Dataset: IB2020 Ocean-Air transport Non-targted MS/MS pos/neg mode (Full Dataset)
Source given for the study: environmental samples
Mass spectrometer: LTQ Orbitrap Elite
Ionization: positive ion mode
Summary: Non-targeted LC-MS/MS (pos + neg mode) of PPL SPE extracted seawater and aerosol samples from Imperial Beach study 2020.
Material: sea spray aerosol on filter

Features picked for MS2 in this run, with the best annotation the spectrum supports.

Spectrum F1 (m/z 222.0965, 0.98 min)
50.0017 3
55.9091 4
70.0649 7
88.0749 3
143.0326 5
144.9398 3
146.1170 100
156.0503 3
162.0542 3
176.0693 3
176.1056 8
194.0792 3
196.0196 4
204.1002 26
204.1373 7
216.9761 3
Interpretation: The ion is C8H16NO6+. Another ion of the same compound would help confirm this.
Peaks:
- m/z 70.0649 C4H8N+ (C4H8O6 lost)
- m/z 143.0326 C6H7O4+ (C2H9NO2 lost)

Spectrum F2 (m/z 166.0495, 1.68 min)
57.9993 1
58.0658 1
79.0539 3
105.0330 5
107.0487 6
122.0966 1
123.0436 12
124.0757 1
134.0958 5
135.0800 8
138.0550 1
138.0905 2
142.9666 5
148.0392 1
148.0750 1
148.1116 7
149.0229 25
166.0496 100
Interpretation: The ion is C8H8NO3+.
Peaks:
- m/z 79.0539 C6H7+ (C2HNO3 lost)
- m/z 105.0330 C7H5O+ (CH3NO2 lost)
- m/z 107.0487 C7H7O+ (CHNO2 lost)
- m/z 123.0436 C7H7O2+ (HNCO lost)
- m/z 149.0229 C8H5O3+ (NH3 lost)
- m/z 166.0496 C8H8NO3+ (precursor)

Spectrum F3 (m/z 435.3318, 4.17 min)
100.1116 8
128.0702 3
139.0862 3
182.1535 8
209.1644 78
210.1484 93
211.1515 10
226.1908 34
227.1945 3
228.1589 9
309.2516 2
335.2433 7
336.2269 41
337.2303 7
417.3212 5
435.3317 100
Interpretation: Tentative composition C24H43N4O3+.
Peaks:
- m/z 100.1116 C6H14N+
- m/z 182.1535 C11H20NO+
- m/z 209.1644 C12H21N2O+
- m/z 210.1484 C12H20NO2+
- m/z 226.1908 C12H24N3O+
- m/z 228.1589 C12H22NO3+
- m/z 335.2433 C18H31N4O2+ (C6H12O lost)
- m/z 336.2269 C18H30N3O3+ (C6H13N lost)
- m/z 417.3212 C24H41N4O2+ (H2O lost)
- m/z 435.3317 C24H43N4O3+ (precursor)

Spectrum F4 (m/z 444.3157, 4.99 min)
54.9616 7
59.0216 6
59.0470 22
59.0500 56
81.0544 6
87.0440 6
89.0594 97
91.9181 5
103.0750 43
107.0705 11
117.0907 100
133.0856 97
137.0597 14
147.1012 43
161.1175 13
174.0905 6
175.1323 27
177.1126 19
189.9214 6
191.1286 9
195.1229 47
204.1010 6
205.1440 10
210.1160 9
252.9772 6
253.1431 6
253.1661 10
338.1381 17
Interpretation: C20H46NO9+; most likely C20H42O9 as [M+NH4]+. No structure assigned. Class: Organooxygen compounds.
Structure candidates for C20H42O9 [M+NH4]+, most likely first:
- CC(CO)OCC(C)OCC(C)OCC(C)OCCOCCOCCOCCO (in silico) 0.15
- CC(O)COC(C)COC(C)COC(C)COCCOCCOCCOCCO (in silico) 0.04
- something else 0.81
Peaks:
- m/z 87.0440 C4H7O2+
- m/z 89.0594 C4H9O2+
- m/z 103.0750 C5H11O2+
- m/z 107.0705 C4H11O3+
- m/z 117.0907 C6H13O2+
- m/z 133.0856 C6H13O3+
- m/z 137.0597 C8H9O2+
- m/z 147.1012 C7H15O3+
- m/z 161.1175 C8H17O3+
- m/z 174.0905 C11H12NO+
- m/z 175.1323 C9H19O3+
- m/z 195.1229 C8H19O5+
- m/z 204.1010 C12H14NO2+

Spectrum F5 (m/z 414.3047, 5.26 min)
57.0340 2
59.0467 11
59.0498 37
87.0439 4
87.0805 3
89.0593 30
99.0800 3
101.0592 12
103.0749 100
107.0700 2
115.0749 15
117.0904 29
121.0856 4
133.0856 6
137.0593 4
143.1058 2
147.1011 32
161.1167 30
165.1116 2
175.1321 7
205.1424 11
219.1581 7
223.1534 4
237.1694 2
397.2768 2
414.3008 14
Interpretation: C19H44NO8+; most likely C19H40O8 as [M+NH4]+. No structure assigned. Class: Organooxygen compounds.
Peaks:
- m/z 59.0498 C3H7O+
- m/z 87.0439 C4H7O2+
- m/z 89.0593 C4H9O2+
- m/z 101.0592 C5H9O2+
- m/z 103.0749 C5H11O2+
- m/z 115.0749 C6H11O2+
- m/z 117.0904 C6H13O2+
- m/z 133.0856 C6H13O3+
- m/z 137.0593 C8H9O2+
- m/z 147.1011 C7H15O3+
- m/z 161.1167 C8H17O3+
- m/z 175.1321 C9H19O3+
- m/z 205.1424 C10H21O4+
- m/z 219.1581 C11H23O4+ (C8H21NO4 lost)
- m/z 414.3008 C19H44NO8+ (precursor)

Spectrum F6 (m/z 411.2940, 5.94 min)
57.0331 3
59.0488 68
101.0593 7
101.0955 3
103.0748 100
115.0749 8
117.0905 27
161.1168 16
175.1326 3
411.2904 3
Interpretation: Level 3: related to the [M+H]+ ion of PPG (7), CC(O)COC(C)COC(C)COC(C)COC(C)COC(C)COC(C)CO, with -CH2 (-14.0157 Da). Ion C20H43O8+, neutral C20H42O8. Treat the relationship as a lead only.
Peaks:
- m/z 57.0331 C3H5O+
- m/z 59.0488 C3H7O+
- m/z 101.0955 C6H13O+
- m/z 103.0748 C5H11O2+
- m/z 117.0905 C6H13O2+
- m/z 161.1168 C8H17O3+
- m/z 175.1326 C9H19O3+
- m/z 411.2904 C20H43O8+ (precursor)

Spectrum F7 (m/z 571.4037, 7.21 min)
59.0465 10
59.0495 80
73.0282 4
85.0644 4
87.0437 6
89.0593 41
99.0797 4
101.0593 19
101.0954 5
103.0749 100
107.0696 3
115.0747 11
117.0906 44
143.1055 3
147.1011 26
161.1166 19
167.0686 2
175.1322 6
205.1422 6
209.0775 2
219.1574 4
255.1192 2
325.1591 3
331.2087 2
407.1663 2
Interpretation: The ion is C28H59O11+.
Peaks:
- m/z 59.0495 C3H7O+
- m/z 85.0644 C5H9O+
- m/z 87.0437 C4H7O2+
- m/z 89.0593 C4H9O2+
- m/z 99.0797 C6H11O+
- m/z 101.0593 C5H9O2+
- m/z 101.0954 C6H13O+
- m/z 103.0749 C5H11O2+
- m/z 115.0747 C6H11O2+
- m/z 117.0906 C6H13O2+
- m/z 147.1011 C7H15O3+
- m/z 161.1166 C8H17O3+
- m/z 175.1322 C9H19O3+
- m/z 205.1422 C10H21O4+
- m/z 219.1574 C11H23O4+

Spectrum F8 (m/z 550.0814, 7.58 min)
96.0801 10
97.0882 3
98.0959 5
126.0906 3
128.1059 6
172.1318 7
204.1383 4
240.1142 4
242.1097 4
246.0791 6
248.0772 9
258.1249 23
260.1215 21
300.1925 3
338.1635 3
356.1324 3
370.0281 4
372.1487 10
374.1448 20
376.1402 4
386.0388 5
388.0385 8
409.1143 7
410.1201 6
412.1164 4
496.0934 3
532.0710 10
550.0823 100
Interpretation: C18H19F2KN9O5S+ fits the precursor and fragments; [M+K]+ of C18H19F2N9O5S. Structure not assigned.
Peaks:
- m/z 96.0801 C6H10N+
- m/z 98.0959 C6H12N+
- m/z 126.0906 C7H12NO+
- m/z 128.1059 C7H14NO+
- m/z 372.1487 C16H16F2N9+ (C2H3KO5S lost)
- m/z 409.1143 C15H19N7O5S+•
- m/z 410.1201 C16H18F2N7O2S+ (C2HKN2O3 lost)
- m/z 412.1164 C15H16F2N7O5+ (C3H3KN2S lost)
- m/z 496.0934 C17H16F2N9O5S+ (CH3K lost)
- m/z 532.0710 C18H17F2KN9O4S+ (H2O lost)
- m/z 550.0823 C18H19F2KN9O5S+ (precursor)

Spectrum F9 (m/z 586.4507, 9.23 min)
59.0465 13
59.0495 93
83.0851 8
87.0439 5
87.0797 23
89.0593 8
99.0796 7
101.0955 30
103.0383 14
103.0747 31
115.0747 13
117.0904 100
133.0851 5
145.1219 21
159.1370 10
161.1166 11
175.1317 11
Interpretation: C29H64NO10+; most likely C29H60O10 as [M+NH4]+. No structure assigned. Class: Organooxygen compounds.
Structure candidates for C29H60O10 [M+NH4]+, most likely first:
- CCOCC(C)OCC(C)OCC(C)OCC(C)OCC(C)OCC(C)OCC(C)OCC(C)OCC(C)O 0.08
- CCOC(C)COC(C)COC(C)COC(C)COC(C)COC(C)COC(C)COC(C)COC(C)CO 0.06
- something else 0.86
Peaks:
- m/z 59.0495 C3H7O+
- m/z 83.0851 C6H11+
- m/z 87.0439 C4H7O2+
- m/z 87.0797 C5H11O+
- m/z 89.0593 C4H9O2+
- m/z 99.0796 C6H11O+
- m/z 101.0955 C6H13O+
- m/z 103.0383 C4H7O3+
- m/z 103.0747 C5H11O2+
- m/z 115.0747 C6H11O2+
- m/z 117.0904 C6H13O2+
- m/z 133.0851 C6H13O3+
- m/z 145.1219 C8H17O2+
- m/z 159.1370 C9H19O2+
- m/z 161.1166 C8H17O3+
- m/z 175.1317 C9H19O3+

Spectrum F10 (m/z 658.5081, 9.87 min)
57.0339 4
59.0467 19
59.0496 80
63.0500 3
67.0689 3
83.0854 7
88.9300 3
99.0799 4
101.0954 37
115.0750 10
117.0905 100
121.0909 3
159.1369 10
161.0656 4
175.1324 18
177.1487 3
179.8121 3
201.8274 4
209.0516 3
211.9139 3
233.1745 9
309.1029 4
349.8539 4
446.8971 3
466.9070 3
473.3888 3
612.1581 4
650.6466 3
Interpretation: C33H72NO11+; most likely C33H68O11 as [M+NH4]+. No structure assigned. Class: Organooxygen compounds.
Structure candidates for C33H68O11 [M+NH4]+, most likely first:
- CCCOC(C)COC(C)COC(C)COC(C)COC(C)COC(C)COC(C)COC(C)COC(C)COC(C)CO 0.27
- CC(O)COC(C)COC(C)COC(C)COC(C)COC(C)COC(C)COC(C)COC(C)COC(C)COC(C)C (in silico) 0.13
- something else 0.60
Peaks:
- m/z 57.0339 C3H5O+
- m/z 59.0496 C3H7O+
- m/z 83.0854 C6H11+
- m/z 99.0799 C6H11O+
- m/z 101.0954 C6H13O+
- m/z 115.0750 C6H11O2+
- m/z 117.0905 C6H13O2+
- m/z 159.1369 C9H19O2+
- m/z 175.1324 C9H19O3+
- m/z 233.1745 C12H25O4+

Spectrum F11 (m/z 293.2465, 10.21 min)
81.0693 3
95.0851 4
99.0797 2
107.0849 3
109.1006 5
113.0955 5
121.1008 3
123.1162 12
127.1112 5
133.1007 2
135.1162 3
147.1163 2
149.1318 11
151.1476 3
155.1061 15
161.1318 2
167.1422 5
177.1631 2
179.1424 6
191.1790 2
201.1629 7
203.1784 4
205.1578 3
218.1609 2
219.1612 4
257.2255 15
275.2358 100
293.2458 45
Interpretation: C19H33O2+; most likely C19H32O2 as [M+H]+. No structure assigned.
Peaks:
- m/z 109.1006 C8H13+ (C11H20O2 lost)
- m/z 113.0955 C7H13O+ (C12H20O lost)
- m/z 123.1162 C9H15+ (C10H18O2 lost)
- m/z 127.1112 C8H15O+ (C11H18O lost)
- m/z 149.1318 C11H17+ (C8H16O2 lost)
- m/z 155.1061 C9H15O2+ (C10H18 lost)
- m/z 167.1422 C11H19O+ (C8H14O lost)
- m/z 179.1424 C12H19O+ (C7H14O lost)
- m/z 203.1784 C15H23+ (C4H10O2 lost)
- m/z 257.2255 C19H29+ (2 H2O lost)
- m/z 275.2358 C19H31O+ (H2O lost)
- m/z 293.2458 C19H33O2+ (precursor)

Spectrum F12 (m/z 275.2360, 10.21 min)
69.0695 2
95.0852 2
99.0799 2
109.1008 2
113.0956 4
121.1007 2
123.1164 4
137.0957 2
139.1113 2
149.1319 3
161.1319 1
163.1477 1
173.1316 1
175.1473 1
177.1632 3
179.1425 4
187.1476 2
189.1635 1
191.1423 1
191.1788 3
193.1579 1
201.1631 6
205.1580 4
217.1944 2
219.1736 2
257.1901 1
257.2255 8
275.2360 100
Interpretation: The ion is C19H31O+. May be an in-source fragment of F11.
Peaks:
- m/z 69.0695 C5H9+
- m/z 95.0852 C7H11+ (C12H20O lost)
- m/z 99.0799 C6H11O+ (C13H20 lost)
- m/z 109.1008 C8H13+ (C11H18O lost)
- m/z 113.0956 C7H13O+ (C12H18 lost)
- m/z 121.1007 C9H13+ (C10H18O lost)
- m/z 123.1164 C9H15+ (C10H16O lost)
- m/z 137.0957 C9H13O+ (C10H18 lost)
- m/z 139.1113 C9H15O+ (C10H16 lost)
- m/z 149.1319 C11H17+ (C8H14O lost)
- m/z 161.1319 C12H17+ (C7H14O lost)
- m/z 163.1477 C12H19+ (C7H12O lost)
- m/z 173.1316 C13H17+ (C6H14O lost)
- m/z 175.1473 C13H19+ (C6H12O lost)
- m/z 177.1632 C13H21+ (C6H10O lost)
- m/z 179.1425 C12H19O+ (C7H12 lost)
- m/z 187.1476 C14H19+ (C5H12O lost)
- m/z 189.1635 C14H21+ (C5H10O lost)
- m/z 191.1423 C13H19O+ (C6H12 lost)
- m/z 191.1788 C14H23+ (C5H8O lost)
- m/z 193.1579 C13H21O+ (C6H10 lost)
- m/z 201.1631 C15H21+ (C4H10O lost)
- m/z 205.1580 C14H21O+ (C5H10 lost)
- m/z 217.1944 C16H25+ (C3H6O lost)
- m/z 219.1736 C15H23O+ (C4H8 lost)
- m/z 257.2255 C19H29+ (H2O lost)
- m/z 275.2360 C19H31O+ (precursor)

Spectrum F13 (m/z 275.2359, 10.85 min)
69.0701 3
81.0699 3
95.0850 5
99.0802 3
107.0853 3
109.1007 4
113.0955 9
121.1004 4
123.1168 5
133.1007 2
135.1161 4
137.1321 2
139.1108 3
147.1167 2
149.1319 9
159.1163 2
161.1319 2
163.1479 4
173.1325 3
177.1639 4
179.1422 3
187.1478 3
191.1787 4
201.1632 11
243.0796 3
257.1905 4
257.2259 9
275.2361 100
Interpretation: The ion is C19H31O+.
Peaks:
- m/z 69.0701 C5H9+
- m/z 81.0699 C6H9+ (C13H22O lost)
- m/z 95.0850 C7H11+ (C12H20O lost)
- m/z 99.0802 C6H11O+ (C13H20 lost)
- m/z 107.0853 C8H11+ (C11H20O lost)
- m/z 109.1007 C8H13+ (C11H18O lost)
- m/z 113.0955 C7H13O+ (C12H18 lost)
- m/z 121.1004 C9H13+ (C10H18O lost)
- m/z 123.1168 C9H15+ (C10H16O lost)
- m/z 133.1007 C10H13+ (C9H18O lost)
- m/z 135.1161 C10H15+ (C9H16O lost)
- m/z 137.1321 C10H17+ (C9H14O lost)
- m/z 139.1108 C9H15O+ (C10H16 lost)
- m/z 147.1167 C11H15+ (C8H16O lost)
- m/z 149.1319 C11H17+ (C8H14O lost)
- m/z 159.1163 C12H15+ (C7H16O lost)
- m/z 161.1319 C12H17+ (C7H14O lost)
- m/z 163.1479 C12H19+ (C7H12O lost)
- m/z 173.1325 C13H17+ (C6H14O lost)
- m/z 177.1639 C13H21+ (C6H10O lost)
- m/z 179.1422 C12H19O+ (C7H12 lost)
- m/z 187.1478 C14H19+ (C5H12O lost)
- m/z 191.1787 C14H23+ (C5H8O lost)
- m/z 201.1632 C15H21+ (C4H10O lost)
- m/z 257.2259 C19H29+ (H2O lost)
- m/z 275.2361 C19H31O+ (precursor)

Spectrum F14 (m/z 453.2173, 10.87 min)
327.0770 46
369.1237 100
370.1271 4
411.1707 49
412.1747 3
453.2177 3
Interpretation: C27H34O4P+; most likely C27H33O4P as [M+H]+. No structure assigned.
Structure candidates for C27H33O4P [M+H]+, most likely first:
- Tris(4-isopropylphenyl) phosphate, CC(C)c1ccc(OP(=O)(Oc2ccc(C(C)C)cc2)Oc2ccc(C(C)C)cc2)cc1 0.23
- Tris(2-isopropylphenyl) phosphate, CC(C)c1ccccc1OP(=O)(Oc1ccccc1C(C)C)Oc1ccccc1C(C)C 0.11
- something else 0.66
Peaks:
- m/z 327.0770 C18H16O4P+ (C9H18 lost)
- m/z 369.1237 C21H22O4P+ (C6H12 lost)
- m/z 411.1707 C24H28O4P+ (C3H6 lost)
- m/z 453.2177 C27H34O4P+ (precursor)
